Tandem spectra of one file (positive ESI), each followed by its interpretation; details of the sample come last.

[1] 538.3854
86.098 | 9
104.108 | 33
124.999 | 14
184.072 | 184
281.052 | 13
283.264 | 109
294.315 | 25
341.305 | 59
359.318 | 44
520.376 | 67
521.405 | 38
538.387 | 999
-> LPC 19:0, C27H56NO7P, [M+H]+; lysophosphatidylcholine by its class-specific fragments. The spectrum gives chain length, not branching or attachment site. tR 2.9 min.
Assigned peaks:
86.098: C5H12N+
104.108: C5H14NO+
124.999: C2H6O4P+
184.072: C5H15NO4P+
283.264: C18H35O2+
294.315: C20H40N+
341.305: C21H41O3+
359.318: C21H43O4+
520.376: C27H55NO6P+
538.387: C27H57NO7P+ (precursor)

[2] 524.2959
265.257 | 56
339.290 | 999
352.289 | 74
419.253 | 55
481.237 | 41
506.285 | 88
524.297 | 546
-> Ion formula C24H47NO9P+; adduct and structure open. Estimated probability 1.00. tR 1.3 min.
Assigned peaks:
339.290: C21H39O3+
524.297: C24H47NO9P+ (precursor)

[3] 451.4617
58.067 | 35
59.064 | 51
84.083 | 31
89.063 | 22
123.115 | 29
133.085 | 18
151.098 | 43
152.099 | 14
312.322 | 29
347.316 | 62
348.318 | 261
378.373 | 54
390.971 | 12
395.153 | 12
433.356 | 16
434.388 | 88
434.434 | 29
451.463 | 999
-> Not annotated. tR 3.8 min.

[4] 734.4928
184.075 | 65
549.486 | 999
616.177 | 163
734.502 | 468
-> PS 32:1, C38H72NO10P, [M+H]+; phosphatidylserine by its class-specific fragments. tR 5.3 min.
Assigned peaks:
549.486: C35H65O4+
734.502: C38H73NO10P+ (precursor)

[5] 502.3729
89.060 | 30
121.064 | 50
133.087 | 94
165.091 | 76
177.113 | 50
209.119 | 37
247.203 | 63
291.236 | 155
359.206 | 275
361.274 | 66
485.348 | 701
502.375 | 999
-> Ion C27H52NO7+, likely [M+NH4]+ of C27H48O7; structure open. Class: Benzene and substituted derivatives. Estimated probability 0.90. tR 1.5 min.
Assigned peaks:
121.064: C8H9O+
165.091: C10H13O2+
209.119: C12H17O3+
359.206: C18H31O7+
485.348: C27H49O7+
502.375: C27H52NO7+ (precursor)
Structure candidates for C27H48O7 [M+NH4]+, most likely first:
CCCCCCC(C)(C)c1ccc(OCCOCCOCCOCCOCCOCCO)cc1 0.13
CCCCCCCCCc1ccc(OCCOCCOCCOCCOCCOCCO)cc1 0.12
none of these 0.75

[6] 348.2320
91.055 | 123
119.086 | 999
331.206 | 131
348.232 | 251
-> Ion C24H30NO+, likely [M+NH4]+ of C24H26O; structure open. Estimated probability 0.90. tR 2.1 min.
Assigned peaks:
91.055: C7H7+
119.086: C9H11+
331.206: C24H27O+
348.232: C24H30NO+ (precursor)
Structure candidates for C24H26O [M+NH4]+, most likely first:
2,4-Bis(1-methyl-1-phenylethyl)phenol, CC(C)(c1ccccc1)c1ccc(O)c(C(C)(C)c2ccccc2)c1 0.18
3,5-bis(2-phenylpropan-2-yl)phenol, CC(C)(c1ccccc1)c1cc(O)cc(C(C)(C)c2ccccc2)c1 0.03
none of these 0.79

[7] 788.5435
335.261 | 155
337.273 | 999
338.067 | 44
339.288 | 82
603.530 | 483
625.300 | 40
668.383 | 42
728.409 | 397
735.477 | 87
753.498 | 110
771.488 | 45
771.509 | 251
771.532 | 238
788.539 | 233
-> Fragments are those of a phosphatidylserine. Mass fits PS 36:2, C42H78NO10P, as [M+H]+. Only the total of carbons and double bonds is known. tR 4.9 min.
Assigned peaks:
335.261: C21H35O3+
337.273: C21H37O3+
339.288: C21H39O3+
788.539: C42H79NO10P+ (precursor)

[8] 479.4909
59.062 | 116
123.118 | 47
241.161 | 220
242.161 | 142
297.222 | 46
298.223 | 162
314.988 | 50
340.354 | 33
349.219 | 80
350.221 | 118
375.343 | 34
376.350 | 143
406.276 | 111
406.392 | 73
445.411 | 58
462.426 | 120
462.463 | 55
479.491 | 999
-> Unassigned. tR 4.8 min.

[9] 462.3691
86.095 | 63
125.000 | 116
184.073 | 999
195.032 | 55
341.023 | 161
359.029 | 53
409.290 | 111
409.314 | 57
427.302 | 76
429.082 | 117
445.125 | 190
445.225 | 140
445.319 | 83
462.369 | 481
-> Ion formula C25H53NO4P+; adduct and structure open. Estimated probability 0.98. tR 2.4 min.
Assigned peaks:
125.000: C2H6O4P+
184.073: C5H15NO4P+
462.369: C25H53NO4P+ (precursor)

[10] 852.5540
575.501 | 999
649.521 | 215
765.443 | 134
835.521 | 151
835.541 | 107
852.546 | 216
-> Fragments are those of a phosphatidylinositol. Mass fits PI 34:2, C43H79O13P, as [M+NH4]+. Only the total of carbons and double bonds is known. tR 5.4 min.
Assigned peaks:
649.521: C36H74O7P+
835.541: C43H80O13P+

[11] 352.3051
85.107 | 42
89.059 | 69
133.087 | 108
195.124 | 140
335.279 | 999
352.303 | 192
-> Ion C18H42NO5+, likely [M+NH4]+ of C18H38O5; structure open. Class: Organooxygen compounds. Estimated probability 0.91. tR 1.3 min.
Assigned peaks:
195.124: C8H19O5+
335.279: C18H39O5+
352.303: C18H42NO5+ (precursor)
Structure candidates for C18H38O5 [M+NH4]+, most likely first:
2-[2-[2-(2-decoxyethoxy)ethoxy]ethoxy]ethanol, CCCCCCCCCCOCCOCCOCCOCCO 0.49
2-[2-[2-[2-(8-methylnonoxy)ethoxy]ethoxy]ethoxy]ethanol, CC(C)CCCCCCCOCCOCCOCCOCCO 0.04
none of these 0.47

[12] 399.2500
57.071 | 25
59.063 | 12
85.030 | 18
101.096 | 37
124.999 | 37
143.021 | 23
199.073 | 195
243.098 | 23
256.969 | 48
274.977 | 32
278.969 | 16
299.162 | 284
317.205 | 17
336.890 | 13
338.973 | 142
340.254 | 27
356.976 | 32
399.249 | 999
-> Tri(butoxyethyl)phosphate, CCCCOCCOP(=O)(OCCOCCCC)OCCOCCCC or a close isomer (C18H39O7P, [M+H]+). Class: Organic phosphoric acids and derivatives. Estimated probability 0.93. tR 1.3 min.
Assigned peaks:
57.071: C4H9+
85.030: C4H5O2+
101.096: C6H13O+
124.999: C2H6O4P+
199.073: C6H16O5P+
243.098: C8H20O6P+
299.162: C12H28O6P+
399.249: C18H40O7P+ (precursor)
Structure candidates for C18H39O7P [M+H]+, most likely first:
Tri(butoxyethyl)phosphate, CCCCOCCOP(=O)(OCCOCCCC)OCCOCCCC 0.47
none of these 0.53

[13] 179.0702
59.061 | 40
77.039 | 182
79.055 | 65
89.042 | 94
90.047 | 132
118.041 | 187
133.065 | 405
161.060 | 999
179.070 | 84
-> [M+H]+, C10H10O3, COc1ccc(C=CC(=O)O)cc1, 4-Methoxycinnamic acid [level 2]. Belongs to Cinnamic acids and derivatives. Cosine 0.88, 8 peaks. tR 2.2 min.
Assigned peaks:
77.039: C6H5+ phenyl
79.055: C6H7+
90.047: C7H6+•
118.041: C8H6O+•
133.065: C9H9O+
161.060: C10H9O2+
179.070: C10H11O3+ (precursor)

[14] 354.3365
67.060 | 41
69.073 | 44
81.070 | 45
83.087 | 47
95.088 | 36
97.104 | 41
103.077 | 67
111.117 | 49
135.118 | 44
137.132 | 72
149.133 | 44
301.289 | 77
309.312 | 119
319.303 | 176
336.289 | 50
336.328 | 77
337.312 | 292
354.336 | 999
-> Ion formula C22H44NO2+; adduct and structure open. Estimated probability 1.00. tR 2.6 min.
Assigned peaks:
81.070: C6H9+
83.087: C6H11+
103.077: C5H11O2+
111.117: C8H15+
135.118: C10H15+
137.132: C10H17+
149.133: C11H17+
301.289: C22H37+
336.328: C22H42NO+
337.312: C22H41O2+
354.336: C22H44NO2+ (precursor)

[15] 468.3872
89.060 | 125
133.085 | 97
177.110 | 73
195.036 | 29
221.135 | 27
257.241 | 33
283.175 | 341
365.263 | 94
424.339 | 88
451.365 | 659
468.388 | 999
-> Ion C24H54NO7+, likely [M+NH4]+ of C24H50O7; structure open. Class: Organooxygen compounds. Estimated probability 0.94. tR 1.8 min.
Assigned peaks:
283.175: C12H27O7+
451.365: C24H51O7+
468.388: C24H54NO7+ (precursor)
Structure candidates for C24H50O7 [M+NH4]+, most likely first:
Hexaethylene glycol monododecyl ether, CCCCCCCCCCCCOCCOCCOCCOCCOCCOCCO 0.45
CCCCCCCCCCC(C)OCCOCCOCCOCCOCCOCCO (in silico) 0.04
CCCCCCCC(CCCC)OCCOCCOCCOCCOCCOCCO 0.03
none of these 0.48

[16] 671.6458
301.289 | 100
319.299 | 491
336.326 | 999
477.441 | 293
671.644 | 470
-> Ion formula C44H83N2O2+; adduct and structure open. Estimated probability 0.98. tR 3.9 min.
Assigned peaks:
301.289: C22H37+
319.299: C22H39O+
336.326: C22H42NO+
477.441: C30H57N2O2+
671.644: C44H83N2O2+ (precursor)

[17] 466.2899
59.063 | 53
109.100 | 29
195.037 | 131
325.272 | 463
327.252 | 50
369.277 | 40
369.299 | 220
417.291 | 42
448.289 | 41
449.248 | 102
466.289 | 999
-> LPE 17:1, C22H44NO7P, [M+H]+; lysophosphatidylethanolamine by its class-specific fragments. Double-bond position and branching are not determined. tR 1.5 min.
Assigned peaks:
325.272: C20H37O3+
327.252: C19H35O4+
369.277: C18H42O5P+
369.299: C22H41O4+
466.289: C22H45NO7P+ (precursor)

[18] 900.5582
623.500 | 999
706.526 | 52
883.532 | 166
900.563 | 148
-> [M+NH4]+ of PI 38:6, C47H79O13P (rule-based lipid annotation). tR 5.3 min.
Assigned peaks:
706.526: C41H72NO8+
883.532: C47H80O13P+
900.563: C47H83NO13P+ (precursor)

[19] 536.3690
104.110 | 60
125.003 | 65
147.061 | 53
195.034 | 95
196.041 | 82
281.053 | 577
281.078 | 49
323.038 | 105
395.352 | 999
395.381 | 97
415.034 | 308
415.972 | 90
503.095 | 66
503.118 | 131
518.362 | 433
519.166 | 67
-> Level 3: LPE 22:1 | C27H54NO7P | [M+H]+. tR 3.7 min.
Assigned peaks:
281.078: C10H18O7P+
395.352: C25H47O3+
518.362: C27H53NO6P+

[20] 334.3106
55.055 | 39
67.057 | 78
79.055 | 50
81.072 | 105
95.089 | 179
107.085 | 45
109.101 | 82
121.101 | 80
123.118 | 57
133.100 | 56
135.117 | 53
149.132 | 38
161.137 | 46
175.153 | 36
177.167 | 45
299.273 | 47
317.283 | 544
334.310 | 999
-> Ion formula C22H40NO+; adduct and structure open. Estimated probability 0.99. tR 3.3 min.
Assigned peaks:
55.055: C4H7+
79.055: C6H7+
107.085: C8H11+
109.101: C8H13+
121.101: C9H13+
123.118: C9H15+
133.100: C10H13+
135.117: C10H15+
149.132: C11H17+
299.273: C22H35+
317.283: C22H37O+
334.310: C22H40NO+ (precursor)

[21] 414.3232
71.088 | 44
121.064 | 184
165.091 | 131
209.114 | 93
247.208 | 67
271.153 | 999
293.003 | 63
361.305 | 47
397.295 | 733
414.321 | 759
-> Ion C23H44NO5+, likely [M+NH4]+ of C23H40O5; structure open. Estimated probability 0.98. tR 1.5 min.
Assigned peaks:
121.064: C8H9O+
165.091: C10H13O2+
271.153: C14H23O5+
397.295: C23H41O5+
414.321: C23H44NO5+ (precursor)
Structure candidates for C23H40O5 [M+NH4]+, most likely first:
CCCCCCC(C)(C)c1ccc(OCCOCCOCCOCCO)cc1 0.43
nonoxynol 4, CCCCCCCCCc1ccc(OCCOCCOCCOCCO)cc1 0.14
CCCCCC(C)(CC)c1ccc(OCCOCCOCCOCCO)cc1 0.03
none of these 0.40

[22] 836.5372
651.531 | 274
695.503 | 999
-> Ion formula C44H80NNaO10P+; adduct and structure open. This ion alone may not settle the call. Estimated probability 0.91. tR 5.7 min.

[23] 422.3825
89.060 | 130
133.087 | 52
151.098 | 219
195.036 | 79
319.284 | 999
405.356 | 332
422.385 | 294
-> Ion C23H52NO5+, likely [M+NH4]+ of C23H48O5; structure open. Estimated probability 0.97. tR 2.9 min.
Assigned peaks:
151.098: C6H15O4+
319.284: C18H39O4+
405.356: C23H49O5+
422.385: C23H52NO5+ (precursor)

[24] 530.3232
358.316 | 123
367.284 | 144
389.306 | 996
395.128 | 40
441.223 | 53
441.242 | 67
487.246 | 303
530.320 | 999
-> lysophosphatidylethanolamine; LPE 22:4; C27H48NO7P; [M+H]+. tR 1.8 min.
Assigned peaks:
367.284: C22H39O4+
389.306: C25H41O3+
441.242: C23H38O6P+
530.320: C27H49NO7P+ (precursor)

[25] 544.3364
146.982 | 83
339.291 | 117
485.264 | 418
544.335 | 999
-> Ion C26H52NNaO7P+, likely [M+Na]+ of C26H52NO7P; structure open. Class: Glycerophospholipids. Estimated probability 0.98. tR 1.7 min.
Assigned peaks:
146.982: C2H5NaO4P+
339.291: C21H39O3+
485.264: C23H43NaO7P+
544.335: C26H52NNaO7P+ (precursor)

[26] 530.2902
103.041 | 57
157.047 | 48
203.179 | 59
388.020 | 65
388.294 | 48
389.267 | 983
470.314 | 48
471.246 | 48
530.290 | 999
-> Ion formula C26H45NO8P+; adduct and structure open. Estimated probability 0.97. tR 1.5 min.
Assigned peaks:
203.179: C15H23+
389.267: C24H37O4+
530.290: C26H45NO8P+ (precursor)

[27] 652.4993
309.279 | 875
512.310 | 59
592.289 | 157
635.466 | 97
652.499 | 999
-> Ion C34H70NO10+, likely [M+NH4]+ of C34H66O10; structure open. Estimated probability 0.96. tR 3.0 min.
Assigned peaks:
309.279: C20H37O2+
652.499: C34H70NO10+ (precursor)
Structure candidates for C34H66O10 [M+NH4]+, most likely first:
CCCCCCCCC=CCCCCCCCC(=O)OCCOCCOCCOCCOCCOCCOCCOCCO 0.46
none of these 0.54

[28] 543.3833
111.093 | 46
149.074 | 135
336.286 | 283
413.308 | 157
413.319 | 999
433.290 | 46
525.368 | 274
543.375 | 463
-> Ion C29H55N2O5S+, likely [M+H]+ of C29H54N2O5S; structure open. Estimated probability 0.93. tR 3.4 min.
Assigned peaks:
149.074: C5H13N2OS+
Structure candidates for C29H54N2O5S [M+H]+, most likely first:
CCCCCCCCC=CCCCCCCCC(=O)SCCNC(=O)CCNC(=O)C(O)C(C)(C)CO (in silico) 0.17
none of these 0.83

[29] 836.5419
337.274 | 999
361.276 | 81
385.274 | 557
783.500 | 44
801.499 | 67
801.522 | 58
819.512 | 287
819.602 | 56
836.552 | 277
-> Ion formula C46H79NO10P+; adduct and structure open. Class: Glycerophospholipids. Estimated probability 0.99. tR 4.8 min.
Assigned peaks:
337.274: C21H37O3+
361.276: C23H37O3+
783.500: C46H72O8P+
836.552: C46H79NO10P+ (precursor)

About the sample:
Source: Mus musculus
Material: Sciatic Nerve
Health: diabetic
Method: positive ion mode
Genotype: db/db diabetic
Data set: Metabolomics Workbench ST000667 - GNPS - Diabetic Microvascular Plasma/Tissue Comparison
